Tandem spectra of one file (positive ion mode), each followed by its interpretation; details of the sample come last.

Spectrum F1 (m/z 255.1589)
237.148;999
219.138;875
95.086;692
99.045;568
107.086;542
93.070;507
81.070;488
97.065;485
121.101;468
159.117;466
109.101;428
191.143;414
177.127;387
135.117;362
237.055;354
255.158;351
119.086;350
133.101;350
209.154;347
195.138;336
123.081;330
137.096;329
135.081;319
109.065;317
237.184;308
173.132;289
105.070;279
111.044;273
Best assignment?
Likely formula C14H22O4 ([M+H]+, ion C14H23O4+). tR 7.5 min.
Peaks: 255.158 = precursor; 237.148 = C14H21O3+ (H2O lost); 219.138 = C14H19O2+ (2 H2O lost); 209.154 = C13H21O2+ (CH2O2 lost); 195.138 = C12H19O2+ (C2H4O2 lost); 191.143 = C13H19O+ (CH2O2 + H2O lost); 177.127 = C12H17O+ (C2H6O3 lost); 173.132 = C13H17+ (CH6O4 lost); 159.117 = C12H15+ (C2H8O4 lost); 135.117 = C10H15+; 119.086 = C9H11+; 111.044 = C6H7O2+; 109.101 = C8H13+; 109.065 = C7H9O+; 107.086 = C8H11+; 105.070 = C8H9+; 99.045 = C5H7O2+; 97.065 = C6H9O+; 95.086 = C7H11+; 93.070 = C7H9+; 81.070 = C6H9+

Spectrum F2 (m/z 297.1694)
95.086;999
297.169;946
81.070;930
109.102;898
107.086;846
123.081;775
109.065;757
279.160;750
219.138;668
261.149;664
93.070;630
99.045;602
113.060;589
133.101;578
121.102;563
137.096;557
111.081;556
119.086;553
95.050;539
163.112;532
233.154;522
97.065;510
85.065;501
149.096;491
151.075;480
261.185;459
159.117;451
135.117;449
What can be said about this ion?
Ion formula C16H25O5+; adduct and structure open. tR 7.7 min.
Peaks: 297.169 = precursor; 279.160 = C16H23O4+ (H2O lost); 261.149 = C16H21O3+ (2 H2O lost); 233.154 = C15H21O2+ (CH2O2 + H2O lost); 219.138 = C14H19O2+ (C2H6O3 lost); 163.112 = C11H15O+; 159.117 = C12H15+; 151.075 = C9H11O2+; 149.096 = C10H13O+; 135.117 = C10H15+; 119.086 = C9H11+; 113.060 = C6H9O2+; 111.081 = C7H11O+; 109.102 = C8H13+; 109.065 = C7H9O+; 107.086 = C8H11+; 99.045 = C5H7O2+; 97.065 = C6H9O+; 95.086 = C7H11+; 95.050 = C6H7O+; 93.070 = C7H9+; 85.065 = C5H9O+; 81.070 = C6H9+

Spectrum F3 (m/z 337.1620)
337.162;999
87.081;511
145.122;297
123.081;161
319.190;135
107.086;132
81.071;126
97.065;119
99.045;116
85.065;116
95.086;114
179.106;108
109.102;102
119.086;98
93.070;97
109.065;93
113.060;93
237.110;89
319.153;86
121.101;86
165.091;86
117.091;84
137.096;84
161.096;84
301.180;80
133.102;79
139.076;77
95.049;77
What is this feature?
Ion formula C16H26NaO6+; adduct and structure open. This ion alone may not settle the call. tR 7.6 min.
Peaks: 337.162 = precursor; 319.153 = C16H24NaO5+ (H2O lost); 237.110 = C11H18NaO4+; 165.091 = C10H13O2+; 161.096 = C11H13O+; 145.122 = C8H17O2+; 139.076 = C8H11O2+; 119.086 = C9H11+; 117.091 = C6H13O2+; 113.060 = C6H9O2+; 109.102 = C8H13+; 109.065 = C7H9O+; 107.086 = C8H11+; 99.045 = C5H7O2+; 97.065 = C6H9O+; 95.086 = C7H11+; 95.049 = C6H7O+; 93.070 = C7H9+; 87.081 = C5H11O+; 85.065 = C5H9O+; 81.071 = C6H9+

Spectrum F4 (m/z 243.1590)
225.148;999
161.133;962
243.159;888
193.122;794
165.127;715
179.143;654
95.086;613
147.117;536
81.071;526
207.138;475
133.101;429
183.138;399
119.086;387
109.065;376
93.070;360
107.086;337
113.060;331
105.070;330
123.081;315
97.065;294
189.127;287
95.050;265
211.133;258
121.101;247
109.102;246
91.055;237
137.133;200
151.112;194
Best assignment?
Likely formula C13H22O4 ([M+H]+, ion C13H23O4+). tR 7.7 min.
Peaks: 243.159 = precursor; 225.148 = C13H21O3+ (H2O lost); 211.133 = C12H19O3+ (CH4O lost); 207.138 = C13H19O2+ (2 H2O lost); 193.122 = C12H17O2+ (CH6O2 lost); 189.127 = C13H17O+ (3 H2O lost); 183.138 = C11H19O2+ (C2H4O2 lost); 179.143 = C12H19O+ (CH2O2 + H2O lost); 165.127 = C11H17O+ (C2H6O3 lost); 161.133 = C12H17+ (CH6O4 lost); 151.112 = C10H15O+ (C3H8O3 lost); 147.117 = C11H15+ (C2H8O4 lost); 137.133 = C10H17+; 119.086 = C9H11+; 113.060 = C6H9O2+; 109.102 = C8H13+; 109.065 = C7H9O+; 107.086 = C8H11+; 105.070 = C8H9+; 97.065 = C6H9O+; 95.086 = C7H11+; 95.050 = C6H7O+; 93.070 = C7H9+; 91.055 = C7H7+; 81.071 = C6H9+

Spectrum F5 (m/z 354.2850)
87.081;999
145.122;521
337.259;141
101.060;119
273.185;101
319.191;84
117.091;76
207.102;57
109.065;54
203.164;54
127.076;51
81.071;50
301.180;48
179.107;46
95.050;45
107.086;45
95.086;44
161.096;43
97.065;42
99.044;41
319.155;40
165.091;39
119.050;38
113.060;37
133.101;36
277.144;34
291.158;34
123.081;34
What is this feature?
Likely formula C17H36O6 ([M+NH4]+, ion C17H40NO6+). Class: Organooxygen compounds. tR 7.6 min.
Structure candidates for C17H36O6 [M+NH4]+, most likely first: CCOCC(C)OCC(C)OCC(C)OCC(C)OCC(C)O: 49%; CCOC(C)COC(C)COC(C)COC(C)COC(C)CO: 7%; not listed: 44%
Peaks: 337.259 = C17H37O6+ (NH3 lost); 179.107 = C11H15O2+; 161.096 = C11H13O+; 145.122 = C8H17O2+; 127.076 = C7H11O2+; 117.091 = C6H13O2+; 109.065 = C7H9O+; 107.086 = C8H11+; 101.060 = C5H9O2+; 99.044 = C5H7O2+; 97.065 = C6H9O+; 95.086 = C7H11+; 95.050 = C6H7O+; 87.081 = C5H11O+; 81.071 = C6H9+

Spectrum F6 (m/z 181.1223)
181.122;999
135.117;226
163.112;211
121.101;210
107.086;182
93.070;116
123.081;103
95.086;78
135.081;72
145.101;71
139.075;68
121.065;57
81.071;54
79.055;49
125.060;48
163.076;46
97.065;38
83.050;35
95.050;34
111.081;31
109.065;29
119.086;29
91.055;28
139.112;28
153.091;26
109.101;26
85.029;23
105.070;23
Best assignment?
[M+H]+ of C11H16O2. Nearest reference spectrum Dihydroactinidiolide, CC1(C)CCCC2(C)OC(=O)C=C12; the fit is partial, so an isomer is as likely. Belongs to Benzofurans. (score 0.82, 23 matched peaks). tR 7.8 min.
Peaks: 181.122 = precursor; 163.112 = C11H15O+ (H2O lost); 145.101 = C11H13+ (2 H2O lost); 139.075 = C8H11O2+ (C3H6 lost); 135.117 = C10H15+ (CH2O2 lost); 125.060 = C7H9O2+ (C4H8 lost); 121.065 = C8H9O+ (C3H8O lost); 119.086 = C9H11+ (C2H6O2 lost); 109.101 = C8H13+ (C3H4O2 lost); 107.086 = C8H11+ (C3H6O2 lost); 105.070 = C8H9+ (C3H8O2 lost); 97.065 = C6H9O+ (C5H8O lost); 95.086 = C7H11+ (C4H6O2 lost); 93.070 = C7H9+ (C4H8O2 lost); 91.055 = C7H7+ (C4H10O2 lost); 81.071 = C6H9+; 79.055 = C6H7+

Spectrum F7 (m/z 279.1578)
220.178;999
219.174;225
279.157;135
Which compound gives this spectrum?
Unknown. tR 7.4 min.

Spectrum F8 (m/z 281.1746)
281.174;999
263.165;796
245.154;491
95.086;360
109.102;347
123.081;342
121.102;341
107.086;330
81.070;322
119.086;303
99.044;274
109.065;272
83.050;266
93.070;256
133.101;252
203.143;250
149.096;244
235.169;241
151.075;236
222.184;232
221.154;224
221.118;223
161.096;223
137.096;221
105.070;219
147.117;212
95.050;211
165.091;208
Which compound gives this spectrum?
Not annotated. tR 7.6 min.

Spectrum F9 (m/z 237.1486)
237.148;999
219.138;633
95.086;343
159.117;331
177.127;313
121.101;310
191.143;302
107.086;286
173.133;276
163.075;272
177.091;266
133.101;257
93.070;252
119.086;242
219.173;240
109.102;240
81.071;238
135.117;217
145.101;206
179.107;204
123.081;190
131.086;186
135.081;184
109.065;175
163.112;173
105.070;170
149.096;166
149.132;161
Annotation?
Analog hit: 6-Oxocativic acid | CC1=CC(=O)C2C(C)(C)CCCC2(C)C1CCC(C)CC(=O)O | [M+H]+ | delta -84.0939 | -C6H12. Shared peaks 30, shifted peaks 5. Ion C14H21O3+, neutral C14H20O3. Treat the relationship as a lead only. tR 7.7 min.
Peaks: 237.148 = precursor; 219.138 = C14H19O2+ (H2O lost); 191.143 = C13H19O+ (CH2O2 lost); 179.107 = C11H15O2+ (C3H6O lost); 177.127 = C12H17O+ (C2H4O2 lost); 173.133 = C13H17+ (CH2O2 + H2O lost); 163.112 = C11H15O+ (C3H6O2 lost); 163.075 = C10H11O2+ (C4H10O lost); 159.117 = C12H15+ (C2H6O3 lost); 149.132 = C11H17+ (C3H4O3 lost); 149.096 = C10H13O+ (C4H8O2 lost); 145.101 = C11H13+ (C3H8O3 lost); 135.117 = C10H15+; 131.086 = C10H11+; 119.086 = C9H11+; 109.102 = C8H13+; 109.065 = C7H9O+; 107.086 = C8H11+; 105.070 = C8H9+; 95.086 = C7H11+; 93.070 = C7H9+; 81.071 = C6H9+

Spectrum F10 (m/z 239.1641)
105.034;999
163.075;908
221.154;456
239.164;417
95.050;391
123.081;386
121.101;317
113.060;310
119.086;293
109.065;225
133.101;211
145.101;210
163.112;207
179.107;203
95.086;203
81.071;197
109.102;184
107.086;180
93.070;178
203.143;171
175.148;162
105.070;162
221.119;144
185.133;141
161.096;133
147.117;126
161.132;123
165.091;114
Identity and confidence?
Likely formula C14H22O3 ([M+H]+, ion C14H23O3+). tR 7.5 min.
Peaks: 239.164 = precursor; 221.154 = C14H21O2+ (H2O lost); 203.143 = C14H19O+ (2 H2O lost); 185.133 = C14H17+ (3 H2O lost); 179.107 = C11H15O2+ (C3H8O lost); 175.148 = C13H19+ (CH2O2 + H2O lost); 165.091 = C10H13O2+ (C4H10O lost); 163.112 = C11H15O+ (C3H8O2 lost); 161.132 = C12H17+ (C2H6O3 lost); 161.096 = C11H13O+ (C3H10O2 lost); 147.117 = C11H15+ (C3H8O3 lost); 145.101 = C11H13+ (C3H10O3 lost); 119.086 = C9H11+; 113.060 = C6H9O2+; 109.102 = C8H13+; 109.065 = C7H9O+; 107.086 = C8H11+; 105.070 = C8H9+; 105.034 = C7H5O+; 95.086 = C7H11+; 95.050 = C6H7O+; 93.070 = C7H9+; 81.071 = C6H9+

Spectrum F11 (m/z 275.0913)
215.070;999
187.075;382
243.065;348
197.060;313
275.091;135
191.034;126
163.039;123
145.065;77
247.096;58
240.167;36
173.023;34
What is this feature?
Ion formula C15H15O5+; adduct and structure open. tR 7.5 min.
Peaks: 275.091 = precursor; 247.096 = C14H15O4+ (CO lost); 243.065 = C14H11O4+ (CH4O lost); 215.070 = C13H11O3+ (C2H4O2 lost); 197.060 = C13H9O2+ (C2H6O3 lost); 191.034 = C10H7O4+ (C5H8O lost); 187.075 = C12H11O2+ (C3H4O3 lost); 163.039 = C9H7O3+; 145.065 = C10H9O+

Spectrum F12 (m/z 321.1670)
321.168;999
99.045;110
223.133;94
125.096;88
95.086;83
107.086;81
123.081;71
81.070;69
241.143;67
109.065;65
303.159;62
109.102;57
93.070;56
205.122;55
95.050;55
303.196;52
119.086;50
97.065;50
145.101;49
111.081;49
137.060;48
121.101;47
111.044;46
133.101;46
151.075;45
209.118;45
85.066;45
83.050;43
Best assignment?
Likely formula C16H26O5 ([M+Na]+, ion C16H26NaO5+). tR 7.7 min.
Peaks: 321.168 = precursor; 223.133 = C13H19O3+ (C3H7NaO2 lost); 209.118 = C12H17O3+; 205.122 = C13H17O2+; 151.075 = C9H11O2+; 145.101 = C11H13+; 137.060 = C8H9O2+; 125.096 = C8H13O+; 119.086 = C9H11+; 111.081 = C7H11O+; 111.044 = C6H7O2+; 109.102 = C8H13+; 109.065 = C7H9O+; 107.086 = C8H11+; 99.045 = C5H7O2+; 97.065 = C6H9O+; 95.086 = C7H11+; 95.050 = C6H7O+; 93.070 = C7H9+; 85.066 = C5H9O+; 83.050 = C5H7O+; 81.070 = C6H9+

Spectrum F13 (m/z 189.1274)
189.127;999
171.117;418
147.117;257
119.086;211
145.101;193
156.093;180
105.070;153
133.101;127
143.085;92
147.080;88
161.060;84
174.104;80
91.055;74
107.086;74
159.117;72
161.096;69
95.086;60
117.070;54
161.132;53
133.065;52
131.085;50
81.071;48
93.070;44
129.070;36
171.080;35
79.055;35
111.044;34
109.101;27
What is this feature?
Ion formula C13H17O+; adduct and structure open. tR 7.7 min.
Peaks: 189.127 = precursor; 174.104 = C12H14O+•; 171.117 = C13H15+ (H2O lost); 161.132 = C12H17+ (CO lost); 161.096 = C11H13O+ (C2H4 lost); 159.117 = C12H15+ (CH2O lost); 156.093 = C12H12+•; 147.117 = C11H15+ (C2H2O lost); 147.080 = C10H11O+ (C3H6 lost); 145.101 = C11H13+ (C2H4O lost); 143.085 = C11H11+ (C2H6O lost); 133.065 = C9H9O+ (C4H8 lost); 131.085 = C10H11+ (C3H6O lost); 129.070 = C10H9+ (C3H8O lost); 119.086 = C9H11+ (C4H6O lost); 117.070 = C9H9+ (C4H8O lost); 109.101 = C8H13+ (C5H4O lost); 107.086 = C8H11+ (C5H6O lost); 105.070 = C8H9+ (C5H8O lost); 95.086 = C7H11+ (C6H6O lost); 93.070 = C7H9+ (C6H8O lost); 91.055 = C7H7+ (C6H10O lost); 81.071 = C6H9+; 79.055 = C6H7+

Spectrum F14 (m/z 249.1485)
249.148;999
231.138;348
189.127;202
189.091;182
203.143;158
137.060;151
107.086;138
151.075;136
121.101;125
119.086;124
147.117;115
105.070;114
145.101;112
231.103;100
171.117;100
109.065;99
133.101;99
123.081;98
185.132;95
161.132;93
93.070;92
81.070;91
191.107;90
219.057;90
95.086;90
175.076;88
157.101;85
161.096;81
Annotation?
Likely formula C15H20O3 ([M+H]+, ion C15H21O3+). tR 7.7 min.
Peaks: 249.148 = precursor; 231.138 = C15H19O2+ (H2O lost); 203.143 = C14H19O+ (CH2O2 lost); 191.107 = C12H15O2+ (C3H6O lost); 189.127 = C13H17O+ (C2H4O2 lost); 189.091 = C12H13O2+ (C3H8O lost); 185.132 = C14H17+ (CH2O2 + H2O lost); 175.076 = C11H11O2+ (C4H10O lost); 171.117 = C13H15+ (C2H6O3 lost); 161.132 = C12H17+ (C3H4O3 lost); 161.096 = C11H13O+ (C4H8O2 lost); 157.101 = C12H13+ (C3H8O3 lost); 151.075 = C9H11O2+ (C6H10O lost); 147.117 = C11H15+; 145.101 = C11H13+; 137.060 = C8H9O2+; 119.086 = C9H11+; 109.065 = C7H9O+; 107.086 = C8H11+; 105.070 = C8H9+; 95.086 = C7H11+; 93.070 = C7H9+; 81.070 = C6H9+

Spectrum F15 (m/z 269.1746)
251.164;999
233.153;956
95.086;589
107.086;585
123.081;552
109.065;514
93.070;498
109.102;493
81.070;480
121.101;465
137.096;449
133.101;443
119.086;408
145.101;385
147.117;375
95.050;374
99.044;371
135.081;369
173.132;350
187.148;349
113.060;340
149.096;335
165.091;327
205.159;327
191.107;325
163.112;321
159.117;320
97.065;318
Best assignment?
Ion formula C15H25O4+; adduct and structure open. tR 7.4 min.
Peaks: 251.164 = C15H23O3+ (H2O lost); 233.153 = C15H21O2+ (2 H2O lost); 205.159 = C14H21O+ (CH2O2 + H2O lost); 191.107 = C12H15O2+ (C3H10O2 lost); 187.148 = C14H19+ (CH6O4 lost); 173.132 = C13H17+ (C2H8O4 lost); 165.091 = C10H13O2+; 163.112 = C11H15O+; 159.117 = C12H15+; 149.096 = C10H13O+; 147.117 = C11H15+; 145.101 = C11H13+; 119.086 = C9H11+; 113.060 = C6H9O2+; 109.102 = C8H13+; 109.065 = C7H9O+; 107.086 = C8H11+; 99.044 = C5H7O2+; 97.065 = C6H9O+; 95.086 = C7H11+; 95.050 = C6H7O+; 93.070 = C7H9+; 81.070 = C6H9+

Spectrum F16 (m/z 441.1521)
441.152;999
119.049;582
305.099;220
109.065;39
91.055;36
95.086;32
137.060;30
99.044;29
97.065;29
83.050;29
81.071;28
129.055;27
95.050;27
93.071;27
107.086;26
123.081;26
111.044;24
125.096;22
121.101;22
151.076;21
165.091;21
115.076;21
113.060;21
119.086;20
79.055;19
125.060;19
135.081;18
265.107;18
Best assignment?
Likely formula C22H26O8 ([M+Na]+, ion C22H26NaO8+). Class: Benzene and substituted derivatives. tR 7.5 min.
Peaks: 441.152 = precursor; 305.099 = C14H18NaO6+; 137.060 = C8H9O2+; 129.055 = C6H9O3+; 119.049 = C8H7O+; 111.044 = C6H7O2+; 109.065 = C7H9O+; 107.086 = C8H11+; 99.044 = C5H7O2+; 97.065 = C6H9O+; 95.086 = C7H11+; 95.050 = C6H7O+; 93.071 = C7H9+; 91.055 = C7H7+; 83.050 = C5H7O+; 81.071 = C6H9+

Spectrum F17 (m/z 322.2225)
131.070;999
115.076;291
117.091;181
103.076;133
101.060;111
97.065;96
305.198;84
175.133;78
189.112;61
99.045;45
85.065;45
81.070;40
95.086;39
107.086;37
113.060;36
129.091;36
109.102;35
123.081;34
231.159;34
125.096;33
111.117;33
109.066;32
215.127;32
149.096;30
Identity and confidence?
Likely formula C15H28O6 ([M+NH4]+, ion C15H32NO6+). tR 7.6 min.
Peaks: 189.112 = C9H17O4+; 175.133 = C9H19O3+; 131.070 = C6H11O3+; 117.091 = C6H13O2+; 115.076 = C6H11O2+; 103.076 = C5H11O2+; 101.060 = C5H9O2+; 99.045 = C5H7O2+; 97.065 = C6H9O+; 85.065 = C5H9O+; 81.070 = C6H9+

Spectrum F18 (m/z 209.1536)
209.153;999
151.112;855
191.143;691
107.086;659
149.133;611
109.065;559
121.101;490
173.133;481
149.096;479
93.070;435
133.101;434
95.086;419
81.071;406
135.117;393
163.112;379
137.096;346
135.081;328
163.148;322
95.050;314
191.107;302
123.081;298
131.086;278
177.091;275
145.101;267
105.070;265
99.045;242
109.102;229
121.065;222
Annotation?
Ion formula C13H21O2+; adduct and structure open. tR 7.8 min.
Peaks: 209.153 = precursor; 191.143 = C13H19O+ (H2O lost); 173.133 = C13H17+ (2 H2O lost); 163.148 = C12H19+ (CH2O2 lost); 163.112 = C11H15O+ (C2H6O lost); 151.112 = C10H15O+ (C3H6O lost); 149.133 = C11H17+ (C2H4O2 lost); 149.096 = C10H13O+ (C3H8O lost); 145.101 = C11H13+ (C2H8O2 lost); 135.117 = C10H15+ (C3H6O2 lost); 131.086 = C10H11+ (C3H10O2 lost); 121.065 = C8H9O+ (C5H12O lost); 109.102 = C8H13+; 109.065 = C7H9O+; 107.086 = C8H11+; 105.070 = C8H9+; 99.045 = C5H7O2+; 95.086 = C7H11+; 95.050 = C6H7O+; 93.070 = C7H9+; 81.071 = C6H9+

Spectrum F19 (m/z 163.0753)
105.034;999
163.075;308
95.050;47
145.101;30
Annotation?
Ion formula C10H11O2+; adduct and structure open. tR 7.5 min.
Peaks: 163.075 = precursor; 105.034 = C7H5O+ (C3H6O lost); 95.050 = C6H7O+ (C4H4O lost)

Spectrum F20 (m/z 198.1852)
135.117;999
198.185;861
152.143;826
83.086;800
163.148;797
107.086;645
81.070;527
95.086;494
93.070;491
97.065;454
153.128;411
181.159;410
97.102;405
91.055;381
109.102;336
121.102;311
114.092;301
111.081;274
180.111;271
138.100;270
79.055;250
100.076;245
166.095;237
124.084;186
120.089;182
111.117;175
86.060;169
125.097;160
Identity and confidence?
Likely formula C12H23NO ([M+H]+, ion C12H24NO+). tR 7.4 min.
Peaks: 198.185 = precursor; 181.159 = C12H21O+ (NH3 lost); 163.148 = C12H19+ (H2O + NH3 lost); 153.128 = C10H17O+ (C2H7N lost); 152.143 = C10H18N+ (C2H6O lost); 135.117 = C10H15+ (C2H9NO lost); 125.097 = C8H13O+ (C4H11N lost); 114.092 = C6H12NO+ (C6H12 lost); 111.117 = C8H15+ (C4H9NO lost); 111.081 = C7H11O+ (C5H13N lost); 109.102 = C8H13+ (C4H11NO lost); 107.086 = C8H11+ (C4H13NO lost); 100.076 = C5H10NO+ (C7H14 lost); 97.102 = C7H13+; 97.065 = C6H9O+; 95.086 = C7H11+; 93.070 = C7H9+; 91.055 = C7H7+; 86.060 = C4H8NO+; 83.086 = C6H11+; 81.070 = C6H9+; 79.055 = C6H7+

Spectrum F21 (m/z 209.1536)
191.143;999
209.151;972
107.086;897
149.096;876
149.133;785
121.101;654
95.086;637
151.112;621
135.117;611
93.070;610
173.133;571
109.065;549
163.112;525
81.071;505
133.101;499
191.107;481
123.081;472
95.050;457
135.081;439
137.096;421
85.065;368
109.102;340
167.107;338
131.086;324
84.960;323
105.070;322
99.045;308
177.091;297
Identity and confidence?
No confident match or formula. tR 7.7 min.

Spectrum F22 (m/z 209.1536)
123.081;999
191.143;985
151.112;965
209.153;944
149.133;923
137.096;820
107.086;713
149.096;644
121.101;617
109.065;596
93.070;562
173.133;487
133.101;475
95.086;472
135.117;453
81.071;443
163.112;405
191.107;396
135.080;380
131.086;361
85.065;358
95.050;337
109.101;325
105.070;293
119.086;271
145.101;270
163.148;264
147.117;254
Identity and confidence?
Not annotated. tR 7.5 min.

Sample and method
Species named by the depositors: Lingulodinium
MS platform: Q Exactive
Material: sea spray aerosol (PPL extracted)
Setting: coastal pier, red tide bloom
Method: positive mode
Title: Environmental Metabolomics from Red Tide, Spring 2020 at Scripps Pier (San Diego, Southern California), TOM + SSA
